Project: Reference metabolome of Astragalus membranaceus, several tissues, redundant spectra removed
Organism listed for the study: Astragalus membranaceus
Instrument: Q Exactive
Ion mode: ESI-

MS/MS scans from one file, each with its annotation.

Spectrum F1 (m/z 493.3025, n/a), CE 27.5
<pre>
59.014 | 7 C2H3O2-
61.988 | 1
71.014 | 5 C3H3O2-
73.029 | 1
85.029 | 3 C4H5O2-
89.024 | 1
94.981 | 4
99.009 | 1
101.024 | 5 C4H5O3-
110.985 | 1
113.024 | 1
167.011 | 1
197.119 | 1
209.118 | 3 C12H17O3-
211.133 | 1
304.192 | 3
313.239 | 4 C18H33O4- loss of C6H12O6
325.203 | 1
331.250 | 31 C18H35O5- loss of C6H10O5
475.292 | 4 C24H43O9- loss of H2O
493.302 | 100 C24H45O10- (precursor)
</pre>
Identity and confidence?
Ion C24H45O10-, likely [M-H]- of C24H46O10; structure open.

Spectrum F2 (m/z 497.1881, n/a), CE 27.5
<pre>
59.014 | 4 C2H3O2-
71.014 | 5 C3H3O2-
89.024 | 5 C3H5O3-
101.024 | 5 C4H5O3-
111.081 | 24 C7H11O-
173.082 | 100 C8H13O4-
197.082 | 19 C10H13O4-
215.093 | 14 C10H15O5-
275.114 | 6 C12H19O7-
335.135 | 15 C14H23O9- loss of C6H10O5
497.188 | 58 C20H33O14- (precursor)
</pre>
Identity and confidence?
Tentative composition C20H33O14-.

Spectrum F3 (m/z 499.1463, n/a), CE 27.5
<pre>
57.035 | 71 C3H5O-
59.014 | 100 C2H3O2-
99.045 | 90 C5H7O2-
101.025 | 12 C4H5O3-
125.024 | 34 C6H5O3-
</pre>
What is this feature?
Ion C22H27O13-, likely [M-H]- of C22H28O13; structure open.

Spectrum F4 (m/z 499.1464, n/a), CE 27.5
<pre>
57.035 | 100 C3H5O-
59.014 | 86 C2H3O2-
99.045 | 97 C5H7O2-
101.024 | 17 C4H5O3-
125.024 | 38 C6H5O3-
455.157 | 4
</pre>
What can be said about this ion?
Ion C22H27O13-, likely [M-H]- of C22H28O13; structure open.

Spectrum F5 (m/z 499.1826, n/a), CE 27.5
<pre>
57.034 | 2
59.014 | 23 C2H3O2-
71.014 | 22 C3H3O2-
72.993 | 6 C2HO3-
75.009 | 17 C2H3O3-
85.029 | 22 C4H5O2-
87.009 | 12 C3H3O3-
89.024 | 10 C3H5O3-
91.040 | 2
95.014 | 6 C5H3O2-
99.009 | 12 C4H3O3-
113.024 | 51 C5H5O3-
115.004 | 2
129.019 | 2
161.134 | 20 C12H17-
187.112 | 2
205.123 | 6 C13H17O2-
207.051 | 2
249.062 | 19 C9H13O8-
267.072 | 62 C9H15O9-
455.193 | 30 C22H31O10- loss of CO2
499.183 | 100 C23H31O12- (precursor)
</pre>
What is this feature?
Ion C23H31O12-, likely [M-H]- of C23H32O12; structure open.
